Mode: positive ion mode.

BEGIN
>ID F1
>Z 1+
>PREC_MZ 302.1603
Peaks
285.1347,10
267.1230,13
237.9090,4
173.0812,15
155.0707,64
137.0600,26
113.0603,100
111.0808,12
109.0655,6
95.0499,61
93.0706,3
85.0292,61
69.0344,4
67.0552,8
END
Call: Ion C14H24NO6+, likely [M+NH4]+ of C14H20O6; structure open. Retention 126 s.
Peaks:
  67.0552 C5H7+
  69.0344 C4H5O+
  85.0292 C4H5O2+
  95.0499 C6H7O+
  109.0655 C7H9O+
  111.0808 C7H11O+
  113.0603 C6H9O2+
  137.0600 C8H9O2+
  155.0707 C8H11O3+
  173.0812 C8H13O4+
  267.1230 C14H19O5+ (H2O + NH3 lost)
  285.1347 C14H21O6+ (NH3 lost)
Ranked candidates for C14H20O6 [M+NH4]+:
  10-epi-colletodiol, CC1CC=CC(=O)OC(C)CC(O)C(O)C=CC(=O)O1 (0.21)
  Clonostachydiol, CC1CCC(O)C=CC(=O)OC(C)C(O)C=CC(=O)O1 (0.05)
  not listed (0.74)

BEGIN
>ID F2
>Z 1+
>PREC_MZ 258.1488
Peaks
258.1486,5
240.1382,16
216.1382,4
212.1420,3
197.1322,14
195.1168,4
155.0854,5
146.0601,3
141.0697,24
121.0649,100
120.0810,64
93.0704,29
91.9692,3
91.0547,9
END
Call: Ion formula C16H20NO2+; adduct and structure open. Retention 149 s.
Peaks:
  91.0547 C7H7+
  93.0704 C7H9+
  120.0810 C8H10N+
  121.0649 C8H9O+
  141.0697 C11H9+
  155.0854 C12H11+
  195.1168 C15H15+ (CH5NO2 lost)
  197.1322 C15H17+ (CH3NO2 lost)
  216.1382 C14H18NO+ (C2H2O lost)
  240.1382 C16H18NO+ (H2O lost)
  258.1486 C16H20NO2+ precursor

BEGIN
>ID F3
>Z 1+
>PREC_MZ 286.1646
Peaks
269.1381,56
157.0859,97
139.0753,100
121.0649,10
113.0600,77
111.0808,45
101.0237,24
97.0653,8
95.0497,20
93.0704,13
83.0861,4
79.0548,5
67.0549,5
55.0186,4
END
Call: Ion C14H24NO5+, likely [M+NH4]+ of C14H20O5; structure open. Retention 150 s.
Peaks:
  55.0186 C3H3O+
  67.0549 C5H7+
  79.0548 C6H7+
  83.0861 C6H11+
  93.0704 C7H9+
  95.0497 C6H7O+
  97.0653 C6H9O+
  101.0237 C4H5O3+
  111.0808 C7H11O+
  113.0600 C6H9O2+
  121.0649 C8H9O+
  139.0753 C8H11O2+
  157.0859 C8H13O3+
  269.1381 C14H21O5+ (NH3 lost)
Ranked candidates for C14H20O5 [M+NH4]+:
  CC1CC=CC(=O)OC(C)CCC(O)C=CC(=O)O1 (0.15)
  Colletol, CC1CC=CC(=O)OC(C)CC(O)CC=CC(=O)O1 (0.04)
  not listed (0.81)

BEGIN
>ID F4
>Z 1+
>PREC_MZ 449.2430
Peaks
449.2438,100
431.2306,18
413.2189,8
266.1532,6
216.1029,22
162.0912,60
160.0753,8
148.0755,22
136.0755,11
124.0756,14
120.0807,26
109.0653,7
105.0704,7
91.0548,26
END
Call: Ion formula C27H33N2O4+; adduct and structure open. Retention 156 s.
Peaks:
  91.0548 C7H7+
  105.0704 C8H9+
  109.0653 C7H9O+
  120.0807 C8H10N+
  124.0756 C7H10NO+
  136.0755 C8H10NO+
  148.0755 C9H10NO+
  160.0753 C10H10NO+
  162.0912 C10H12NO+
  216.1029 C13H14NO2+
  449.2438 C27H33N2O4+ precursor

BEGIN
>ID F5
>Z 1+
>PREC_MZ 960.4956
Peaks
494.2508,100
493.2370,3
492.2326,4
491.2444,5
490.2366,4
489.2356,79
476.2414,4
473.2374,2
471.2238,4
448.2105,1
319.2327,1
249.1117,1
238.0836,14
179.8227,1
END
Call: No confident match or formula. Retention 163 s.

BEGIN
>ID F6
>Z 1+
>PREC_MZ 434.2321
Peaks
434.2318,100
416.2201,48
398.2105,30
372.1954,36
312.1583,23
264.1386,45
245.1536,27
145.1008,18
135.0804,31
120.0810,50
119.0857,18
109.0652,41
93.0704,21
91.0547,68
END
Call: Ion formula C27H32NO4+; adduct and structure open. Possibly formed in the source. Retention 168 s.
Peaks:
  91.0547 C7H7+
  93.0704 C7H9+
  109.0652 C7H9O+
  119.0857 C9H11+
  120.0810 C8H10N+
  135.0804 C9H11O+
  145.1008 C11H13+
  245.1536 C16H21O2+
  264.1386 C18H18NO+
  372.1954 C25H26NO2+ (C2H6O2 lost)
  434.2318 C27H32NO4+ precursor

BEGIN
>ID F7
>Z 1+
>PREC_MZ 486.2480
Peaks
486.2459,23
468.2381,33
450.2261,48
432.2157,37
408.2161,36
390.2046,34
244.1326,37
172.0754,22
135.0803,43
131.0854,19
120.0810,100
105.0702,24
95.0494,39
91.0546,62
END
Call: Ion formula C27H36NO7+; adduct and structure open. Retention 170 s.
Peaks:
  91.0546 C7H7+
  95.0494 C6H7O+
  105.0702 C8H9+
  120.0810 C8H10N+
  131.0854 C10H11+
  135.0803 C9H11O+
  172.0754 C11H10NO+
  390.2046 C22H30O6+•
  408.2161 C22H32O7+•
  432.2157 C24H32O7+•
  468.2381 C27H34NO6+ (H2O lost)
  486.2459 C27H36NO7+ precursor

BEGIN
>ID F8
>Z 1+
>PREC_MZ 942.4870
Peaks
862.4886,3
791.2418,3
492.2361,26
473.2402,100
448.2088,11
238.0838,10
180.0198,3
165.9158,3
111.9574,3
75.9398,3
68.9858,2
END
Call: No confident match or formula. Retention 175 s.

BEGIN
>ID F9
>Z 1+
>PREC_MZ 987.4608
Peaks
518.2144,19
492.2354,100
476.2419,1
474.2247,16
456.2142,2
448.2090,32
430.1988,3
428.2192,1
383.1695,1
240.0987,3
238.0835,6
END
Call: No annotation. Retention 176 s.

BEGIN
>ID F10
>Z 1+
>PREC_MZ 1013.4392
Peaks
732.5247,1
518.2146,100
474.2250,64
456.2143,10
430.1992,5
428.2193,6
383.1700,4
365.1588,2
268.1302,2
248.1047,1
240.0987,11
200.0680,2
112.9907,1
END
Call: Ion formula C56H66N2NaO14+; adduct and structure open. Retention 177 s.
Peaks:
  428.2193 C26H31NNaO3+
  430.1992 C25H29NNaO4+
  456.2143 C27H31NNaO4+
  474.2250 C27H33NNaO5+

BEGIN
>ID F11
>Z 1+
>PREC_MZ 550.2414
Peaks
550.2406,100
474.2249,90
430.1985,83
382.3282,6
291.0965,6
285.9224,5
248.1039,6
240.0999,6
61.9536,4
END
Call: Ion C29H37NNaO8+, likely [M+Na]+ of C29H37NO8; structure open. Retention 180 s.
Peaks:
  240.0999 C13H15NNaO2+
  430.1985 C25H29NNaO4+
  474.2249 C27H33NNaO5+ (C2H4O3 lost)
  550.2406 C29H37NNaO8+ precursor
Ranked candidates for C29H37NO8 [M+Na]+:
  COC(=O)OC12C(=O)NC(Cc3ccccc3)C1C(C)C1(C)OC1C2C=CCC(C)C(=O)C(C)(O)CC=O (0.41)
  Cytochalasin Z19, C=C1C(C)C2C(Cc3ccccc3)NC(=O)C2(OC(=O)OC)C(C=CCC(C)C(=O)C(C)(O)CC=O)C1O (0.09)
  not listed (0.50)

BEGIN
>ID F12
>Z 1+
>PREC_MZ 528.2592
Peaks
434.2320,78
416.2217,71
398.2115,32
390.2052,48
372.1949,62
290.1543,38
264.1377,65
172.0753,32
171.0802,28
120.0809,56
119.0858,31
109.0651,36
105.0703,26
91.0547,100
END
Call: Ion C29H38NO8+, likely [M+H]+ of C29H37NO8; structure open. Retention 185 s.
Peaks:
  91.0547 C7H7+
  105.0703 C8H9+
  109.0651 C7H9O+
  119.0858 C9H11+
  120.0809 C8H10N+
  171.0802 C12H11O+
  172.0753 C11H10NO+
  290.1543 C20H20NO+
  372.1949 C22H28O5+•
  390.2052 C22H30O6+•
  398.2115 C27H28NO2+
  416.2217 C27H30NO3+
  434.2320 C27H32NO4+ (C2H6O4 lost)
Ranked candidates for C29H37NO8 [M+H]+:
  COC(=O)OC12C(=O)NC(Cc3ccccc3)C1C(C)C1(C)OC1C2C=CCC(C)C(=O)C(C)(O)CC=O (0.15)
  Cytochalasin Z19, C=C1C(C)C2C(Cc3ccccc3)NC(=O)C2(OC(=O)OC)C(C=CCC(C)C(=O)C(C)(O)CC=O)C1O (0.06)
  not listed (0.79)

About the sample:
Organism or sample type: Solanum tuberosum
Instrument: Orbitrap
Run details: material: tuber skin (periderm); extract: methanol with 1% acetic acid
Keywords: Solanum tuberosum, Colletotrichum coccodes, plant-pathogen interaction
